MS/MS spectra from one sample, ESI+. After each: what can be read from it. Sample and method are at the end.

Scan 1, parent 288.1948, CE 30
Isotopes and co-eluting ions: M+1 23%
95.049; 0.115 (C6H7O+ (C12H19NO lost)),
107.049; 0.332 (C7H7O+ (C11H19NO lost)),
107.909; 0.054,
119.086; 1.000 (C9H11+ (C9H15NO2 lost)),
120.089; 0.053,
135.080; 0.357 (C9H11O+ (C9H15NO lost)),
217.873; 0.069
Annotation?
C18H26NO2+; most likely C18H22O2 as [M+NH4]+. No structure assigned. Class: Benzene and substituted derivatives. RT 20.0 min.
Chance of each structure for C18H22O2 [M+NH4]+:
- Dicumyl peroxide, CC(C)(OOC(C)(C)c1ccccc1)c1ccccc1 (10%)
- not listed (90%)

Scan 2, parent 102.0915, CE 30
52.044; 0.047,
55.055; 0.067 (C4H7+ (CH5NO lost)),
56.051; 0.090 (C3H6N+ (C2H6O lost)),
57.071; 0.167 (C4H9+ (CH3NO lost)),
58.066; 0.465 (C3H8N+ (C2H4O lost)),
60.045; 0.245 (C2H6NO+ (C3H6 lost)),
68.089; 0.045,
72.082; 0.114 (C4H10N+ (CH2O lost)),
74.097; 1.000 (C4H12N+ (CO lost)),
84.045; 0.114,
85.029; 0.654,
87.068; 0.224
What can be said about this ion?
The ion is C5H12NO+. RT 20.0 min.

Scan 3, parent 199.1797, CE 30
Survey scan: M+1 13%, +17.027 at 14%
57.071; 0.043 (C4H9+ (C7H14N2O lost)),
69.071; 0.096 (C5H9+ (C6H14N2O lost)),
72.045; 0.111 (C3H6NO+ (C8H17N lost)),
74.097; 1.000 (C4H12N+ (C7H11NO lost)),
81.071; 0.057 (C6H9+ (C5H14N2O lost)),
83.086; 0.066 (C6H11+ (C5H12N2O lost)),
95.086; 0.046 (C7H11+ (C4H12N2O lost)),
100.076; 0.298 (C5H10NO+ (C6H13N lost)),
106.964; 0.070,
111.118; 0.066 (C8H15+ (C3H8N2O lost)),
117.102; 0.042 (C5H13N2O+ (C6H10 lost)),
121.101; 0.055 (C9H13+ (C2H10N2O lost)),
134.958; 0.046,
152.970; 0.073,
163.148; 0.055,
199.181; 0.617 (precursor)
Annotation?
C11H23N2O+; most likely C11H22N2O as [M+H]+. No structure assigned. RT 20.1 min.
Chance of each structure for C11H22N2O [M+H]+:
- 3-cyclohexyl-1,1-diethylurea, CCN(CC)C(=O)NC1CCCCC1 (26%)
- not listed (74%)

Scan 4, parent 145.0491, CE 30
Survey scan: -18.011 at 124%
99.044; 1.000 (C5H7O2+ (CH2O2 lost)),
118.967; 0.887,
127.039; 0.519 (C6H7O3+ (H2O lost)),
135.877; 0.401
Annotation?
The ion is C6H9O4+. RT 20.1 min.

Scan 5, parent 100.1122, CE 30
55.055; 0.827 (C4H7+ (C2H7N lost)),
56.050; 0.310 (C3H6N+ (C3H8 lost)),
57.034; 0.082,
58.030; 0.255,
69.034; 0.092,
72.045; 0.366,
81.063; 0.098,
82.030; 0.198,
83.086; 1.000 (C6H11+ (NH3 lost)),
85.976; 0.090
Identity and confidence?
C6H14N+; most likely C6H13N as [M+H]+. No structure assigned. RT 20.1 min.
Chance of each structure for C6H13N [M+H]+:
- Cyclohexylamine, NC1CCCCC1 (43%)
- not listed (57%)

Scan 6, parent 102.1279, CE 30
55.055; 0.013 (C4H7+ (C2H9N lost)),
56.051; 0.023,
57.071; 0.022 (C4H9+ (C2H7N lost)),
58.066; 0.097 (C3H8N+ (C3H8 lost)),
59.050; 0.008,
60.045; 0.037,
72.082; 0.040 (C4H10N+ (C2H6 lost)),
74.097; 0.146 (C4H12N+ (C2H4 lost)),
84.045; 0.021,
85.029; 0.139,
87.069; 0.035,
102.128; 1.000 (precursor)
What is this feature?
C6H16N+; most likely C6H15N as [M+H]+. No structure assigned. Class: Organonitrogen compounds. RT 20.2 min.
Chance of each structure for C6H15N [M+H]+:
- Triethylamine, CCN(CC)CC (41%)
- hexylamine, CCCCCCN (5%)
- not listed (54%)

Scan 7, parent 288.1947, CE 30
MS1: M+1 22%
91.055; 0.054 (C7H7+ (C11H19NO2 lost)),
95.049; 0.082 (C6H7O+ (C12H19NO lost)),
107.050; 0.232 (C7H7O+ (C11H19NO lost)),
119.086; 1.000 (C9H11+ (C9H15NO2 lost)),
135.080; 0.358 (C9H11O+ (C9H15NO lost)),
274.850; 0.055
Identity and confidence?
C18H26NO2+; most likely C18H22O2 as [M+NH4]+. No structure assigned. Class: Benzene and substituted derivatives. RT 20.2 min.
Chance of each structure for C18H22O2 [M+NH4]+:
- Dicumyl peroxide, CC(C)(OOC(C)(C)c1ccccc1)c1ccccc1 (10%)
- not listed (90%)

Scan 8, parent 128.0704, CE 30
55.055; 0.137 (C4H7+ (C2H3NO2 lost)),
56.968; 0.114,
62.008; 0.107,
63.952; 0.122,
72.069; 0.108,
82.065; 0.602 (C5H8N+ (CH2O2 lost)),
83.086; 0.330,
100.076; 0.391 (C5H10NO+ (CO lost)),
114.089; 0.103,
116.973; 0.133,
128.070; 1.000 (precursor)
Annotation?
The ion is C6H10NO2+. RT 20.2 min.

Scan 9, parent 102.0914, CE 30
55.055; 0.092 (C4H7+ (CH5NO lost)),
56.051; 0.087 (C3H6N+ (C2H6O lost)),
57.071; 0.188 (C4H9+ (CH3NO lost)),
58.066; 0.681 (C3H8N+ (C2H4O lost)),
60.045; 0.341 (C2H6NO+ (C3H6 lost)),
72.082; 0.218 (C4H10N+ (CH2O lost)),
74.097; 1.000 (C4H12N+ (CO lost)),
84.045; 0.140,
85.029; 0.950,
86.032; 0.066,
87.069; 0.224
What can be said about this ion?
The ion is C5H12NO+. RT 20.2 min.

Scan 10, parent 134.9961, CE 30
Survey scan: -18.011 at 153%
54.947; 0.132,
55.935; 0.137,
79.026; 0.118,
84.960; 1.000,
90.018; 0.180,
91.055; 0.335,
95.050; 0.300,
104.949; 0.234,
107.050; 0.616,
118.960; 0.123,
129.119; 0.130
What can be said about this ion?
Unknown. RT 20.2 min.

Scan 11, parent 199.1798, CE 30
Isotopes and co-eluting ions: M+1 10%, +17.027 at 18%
69.071; 0.085 (C5H9+ (C6H14N2O lost)),
72.045; 0.096 (C3H6NO+ (C8H17N lost)),
74.097; 1.000 (C4H12N+ (C7H11NO lost)),
81.071; 0.076 (C6H9+ (C5H14N2O lost)),
83.086; 0.084 (C6H11+ (C5H12N2O lost)),
97.102; 0.044 (C7H13+ (C4H10N2O lost)),
100.076; 0.274 (C5H10NO+ (C6H13N lost)),
106.964; 0.059,
111.118; 0.079 (C8H15+ (C3H8N2O lost)),
117.066; 0.051,
121.102; 0.056 (C9H13+ (C2H10N2O lost)),
199.181; 0.673 (precursor)
Identity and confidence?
C11H23N2O+; most likely C11H22N2O as [M+H]+. No structure assigned. RT 20.3 min.
Chance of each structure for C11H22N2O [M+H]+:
- 3-cyclohexyl-1,1-diethylurea, CCN(CC)C(=O)NC1CCCCC1 (26%)
- not listed (74%)

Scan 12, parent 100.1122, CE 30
55.055; 0.657 (C4H7+ (C2H7N lost)),
56.050; 0.185 (C3H6N+ (C3H8 lost)),
58.030; 0.140,
69.034; 0.116,
71.050; 0.080,
72.045; 0.423,
82.030; 0.236,
83.086; 1.000 (C6H11+ (NH3 lost))
What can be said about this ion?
C6H14N+; most likely C6H13N as [M+H]+. No structure assigned. RT 20.3 min.
Chance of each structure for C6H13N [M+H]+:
- Cyclohexylamine, NC1CCCCC1 (43%)
- not listed (57%)

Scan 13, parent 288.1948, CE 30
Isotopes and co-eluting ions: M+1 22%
91.054; 0.044 (C7H7+ (C11H19NO2 lost)),
95.050; 0.067 (C6H7O+ (C12H19NO lost)),
107.050; 0.242 (C7H7O+ (C11H19NO lost)),
117.087; 0.041,
119.086; 1.000 (C9H11+ (C9H15NO2 lost)),
120.089; 0.040,
135.080; 0.353 (C9H11O+ (C9H15NO lost)),
236.878; 0.049
Annotation?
C18H26NO2+; most likely C18H22O2 as [M+NH4]+. No structure assigned. Class: Benzene and substituted derivatives. RT 20.4 min.
Chance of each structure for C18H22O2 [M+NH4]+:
- Dicumyl peroxide, CC(C)(OOC(C)(C)c1ccccc1)c1ccccc1 (10%)
- not listed (90%)

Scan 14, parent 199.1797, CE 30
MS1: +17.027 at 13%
69.071; 0.097 (C5H9+ (C6H14N2O lost)),
72.045; 0.124 (C3H6NO+ (C8H17N lost)),
74.097; 1.000 (C4H12N+ (C7H11NO lost)),
81.071; 0.059 (C6H9+ (C5H14N2O lost)),
83.086; 0.061 (C6H11+ (C5H12N2O lost)),
85.065; 0.052 (C5H9O+ (C6H14N2 lost)),
95.086; 0.044 (C7H11+ (C4H12N2O lost)),
100.076; 0.346 (C5H10NO+ (C6H13N lost)),
111.118; 0.080 (C8H15+ (C3H8N2O lost)),
121.102; 0.048 (C9H13+ (C2H10N2O lost)),
199.181; 0.571 (precursor)
Identity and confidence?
C11H23N2O+; most likely C11H22N2O as [M+H]+. No structure assigned. RT 20.5 min.
Chance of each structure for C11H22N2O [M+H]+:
- 3-cyclohexyl-1,1-diethylurea, CCN(CC)C(=O)NC1CCCCC1 (27%)
- not listed (73%)

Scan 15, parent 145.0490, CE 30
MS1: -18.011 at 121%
53.039; 0.340 (C4H5+ (C2H4O4 lost)),
60.087; 0.350,
71.050; 0.484 (C4H7O+ (C2H2O3 lost)),
99.044; 1.000 (C5H7O2+ (CH2O2 lost)),
118.968; 0.404,
127.039; 0.365 (C6H7O3+ (H2O lost)),
130.981; 0.502
Which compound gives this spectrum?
The ion is C6H9O4+. Possibly formed in the source. RT 20.5 min.

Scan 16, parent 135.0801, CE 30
53.039; 0.205 (C4H5+ (C5H6O lost)),
55.935; 0.356,
84.960; 0.908,
90.948; 0.198,
91.055; 0.524 (C7H7+ (C2H4O lost)),
95.050; 0.338 (C6H7O+ (C3H4 lost)),
107.050; 1.000 (C7H7O+ (C2H4 lost))
Annotation?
The ion is C9H11O+. RT 20.5 min.

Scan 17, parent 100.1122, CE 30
55.055; 0.678 (C4H7+ (C2H7N lost)),
56.050; 0.226 (C3H6N+ (C3H8 lost)),
58.030; 0.160,
69.034; 0.119,
72.045; 0.255,
82.030; 0.142,
83.086; 1.000 (C6H11+ (NH3 lost))
Annotation?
C6H14N+; most likely C6H13N as [M+H]+. No structure assigned. RT 20.5 min.
Chance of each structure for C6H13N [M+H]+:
- Cyclohexylamine, NC1CCCCC1 (43%)
- not listed (57%)

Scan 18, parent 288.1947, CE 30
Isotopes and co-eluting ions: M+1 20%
91.055; 0.083 (C7H7+ (C11H19NO2 lost)),
95.049; 0.108 (C6H7O+ (C12H19NO lost)),
107.049; 0.259 (C7H7O+ (C11H19NO lost)),
119.085; 1.000 (C9H11+ (C9H15NO2 lost)),
135.080; 0.285 (C9H11O+ (C9H15NO lost)),
194.066; 0.052,
239.272; 0.052,
251.885; 0.055
Annotation?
C18H26NO2+; most likely C18H22O2 as [M+NH4]+. No structure assigned. Class: Benzene and substituted derivatives. RT 20.6 min.
Chance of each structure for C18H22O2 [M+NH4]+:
- Dicumyl peroxide, CC(C)(OOC(C)(C)c1ccccc1)c1ccccc1 (10%)
- not listed (90%)

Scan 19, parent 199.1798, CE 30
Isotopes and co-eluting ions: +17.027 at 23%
57.071; 0.052 (C4H9+ (C7H14N2O lost)),
69.071; 0.088 (C5H9+ (C6H14N2O lost)),
72.045; 0.095 (C3H6NO+ (C8H17N lost)),
74.097; 1.000 (C4H12N+ (C7H11NO lost)),
81.071; 0.065 (C6H9+ (C5H14N2O lost)),
83.086; 0.073 (C6H11+ (C5H12N2O lost)),
95.086; 0.070 (C7H11+ (C4H12N2O lost)),
100.076; 0.357 (C5H10NO+ (C6H13N lost)),
111.116; 0.070 (C8H15+ (C3H8N2O lost)),
121.102; 0.040 (C9H13+ (C2H10N2O lost)),
199.181; 0.668 (precursor)
What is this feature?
C11H23N2O+; most likely C11H22N2O as [M+H]+. No structure assigned. RT 20.7 min.
Chance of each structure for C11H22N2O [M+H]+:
- 3-cyclohexyl-1,1-diethylurea, CCN(CC)C(=O)NC1CCCCC1 (20%)
- not listed (80%)

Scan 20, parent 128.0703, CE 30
55.055; 0.206 (C4H7+ (C2H3NO2 lost)),
71.050; 0.183,
82.066; 0.575 (C5H8N+ (CH2O2 lost)),
83.086; 0.323,
84.045; 0.136 (C4H6NO+ (C2H4O lost)),
100.076; 0.291 (C5H10NO+ (CO lost)),
113.964; 0.151,
128.070; 1.000 (precursor)
Annotation?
The ion is C6H10NO2+. RT 20.7 min.

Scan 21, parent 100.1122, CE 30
55.055; 1.000 (C4H7+ (C2H7N lost)),
56.051; 0.289 (C3H6N+ (C3H8 lost)),
58.029; 0.256,
59.050; 0.113,
63.093; 0.100,
71.050; 0.135,
72.045; 0.400,
82.029; 0.190,
83.086; 0.951 (C6H11+ (NH3 lost))
What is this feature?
C6H14N+; most likely C6H13N as [M+H]+. No structure assigned. RT 20.7 min.
Chance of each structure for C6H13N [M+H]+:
- Cyclohexylamine, NC1CCCCC1 (43%)
- not listed (57%)

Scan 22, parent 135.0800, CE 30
55.935; 0.344,
76.872; 0.180,
84.960; 0.756,
91.055; 0.724 (C7H7+ (C2H4O lost)),
95.049; 0.270 (C6H7O+ (C3H4 lost)),
104.949; 0.195,
107.049; 1.000 (C7H7O+ (C2H4 lost))
Annotation?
The ion is C9H11O+. RT 20.7 min.

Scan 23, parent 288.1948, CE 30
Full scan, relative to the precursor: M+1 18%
95.049; 0.081 (C6H7O+ (C12H19NO lost)),
107.050; 0.197 (C7H7O+ (C11H19NO lost)),
119.086; 1.000 (C9H11+ (C9H15NO2 lost)),
135.080; 0.261 (C9H11O+ (C9H15NO lost)),
137.165; 0.045,
186.870; 0.048,
223.133; 0.049
Identity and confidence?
C18H26NO2+; most likely C18H22O2 as [M+NH4]+. No structure assigned. RT 20.8 min.
Chance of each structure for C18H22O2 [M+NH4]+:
- Dicumyl peroxide, CC(C)(OOC(C)(C)c1ccccc1)c1ccccc1 (10%)
- not listed (90%)

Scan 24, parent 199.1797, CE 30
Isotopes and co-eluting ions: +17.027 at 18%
55.055; 0.045 (C4H7+ (C7H16N2O lost)),
57.071; 0.051 (C4H9+ (C7H14N2O lost)),
69.071; 0.102 (C5H9+ (C6H14N2O lost)),
72.045; 0.134 (C3H6NO+ (C8H17N lost)),
74.097; 1.000 (C4H12N+ (C7H11NO lost)),
81.071; 0.045 (C6H9+ (C5H14N2O lost)),
83.086; 0.078 (C6H11+ (C5H12N2O lost)),
95.086; 0.056 (C7H11+ (C4H12N2O lost)),
100.076; 0.335 (C5H10NO+ (C6H13N lost)),
111.118; 0.105 (C8H15+ (C3H8N2O lost)),
199.180; 0.578 (precursor)
What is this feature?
C11H23N2O+; most likely C11H22N2O as [M+H]+. No structure assigned. RT 20.8 min.
Chance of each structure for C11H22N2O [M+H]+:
- 3-cyclohexyl-1,1-diethylurea, CCN(CC)C(=O)NC1CCCCC1 (27%)
- not listed (73%)

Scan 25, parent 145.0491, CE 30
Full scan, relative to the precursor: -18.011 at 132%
71.050; 0.310 (C4H7O+ (C2H2O3 lost)),
73.064; 0.308,
76.017; 0.291,
99.044; 1.000 (C5H7O2+ (CH2O2 lost)),
123.902; 0.286,
130.983; 0.378,
145.050; 0.471 (precursor)
Best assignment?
The ion is C6H9O4+. Possibly formed in the source. RT 20.9 min.

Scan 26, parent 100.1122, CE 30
55.055; 0.816 (C4H7+ (C2H7N lost)),
56.050; 0.246 (C3H6N+ (C3H8 lost)),
59.050; 0.181,
70.067; 0.089,
72.045; 0.293,
82.030; 0.272,
83.086; 1.000 (C6H11+ (NH3 lost))
What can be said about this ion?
C6H14N+; most likely C6H13N as [M+H]+. No structure assigned. Class: Organonitrogen compounds. RT 20.9 min.
Chance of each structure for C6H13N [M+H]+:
- Cyclohexylamine, NC1CCCCC1 (40%)
- not listed (60%)

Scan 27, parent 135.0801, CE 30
55.935; 0.216,
84.960; 0.558,
91.055; 0.433 (C7H7+ (C2H4O lost)),
95.050; 0.333 (C6H7O+ (C3H4 lost)),
104.949; 0.139,
107.050; 1.000 (C7H7O+ (C2H4 lost)),
135.080; 0.550 (precursor)
What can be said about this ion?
The ion is C9H11O+. RT 20.9 min.

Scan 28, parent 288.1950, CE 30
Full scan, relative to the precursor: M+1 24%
91.055; 0.055 (C7H7+ (C11H19NO2 lost)),
107.050; 0.259 (C7H7O+ (C11H19NO lost)),
119.086; 1.000 (C9H11+ (C9H15NO2 lost)),
135.080; 0.294
Annotation?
C18H26NO2+; most likely C18H22O2 as [M+NH4]+. No structure assigned. RT 20.9 min.
Chance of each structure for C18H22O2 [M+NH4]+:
- Dicumyl peroxide, CC(C)(OOC(C)(C)c1ccccc1)c1ccccc1 (10%)
- not listed (90%)

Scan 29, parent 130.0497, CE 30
84.045; 1.000 (C4H6NO+ (CH2O2 lost)),
84.960; 0.046,
86.007; 0.096,
130.051; 0.199 (precursor)
Best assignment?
The ion is C5H8NO3+. RT 21.0 min.
Chance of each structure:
- glutamic acid, NC(CCC(=O)O)C(=O)O as [M+H-H2O]+ (30%)
- Pyroglutamic acid, O=C1CCC(C(=O)O)N1 as [M+H]+ (18%)
- 4-hydroxy-2,3-dihydro-1H-pyrrole-2-carboxylic acid, O=C(O)C1CC(O)=CN1 as [M+H]+ (6%)
- 1-formylazetidine-2-carboxylic acid, O=CN1CCC1C(=O)O as [M+H]+ (3%)
- not listed (43%)

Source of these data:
Organism or sample type: Homo sapiens
Mass spectrometer: Agilent 6545 QTOF
Genotype: KDM2B knockdown (shKDM2B)
Strain: MDA-MB-231
Material: breast cancer cells
Extract: 80% methanol
This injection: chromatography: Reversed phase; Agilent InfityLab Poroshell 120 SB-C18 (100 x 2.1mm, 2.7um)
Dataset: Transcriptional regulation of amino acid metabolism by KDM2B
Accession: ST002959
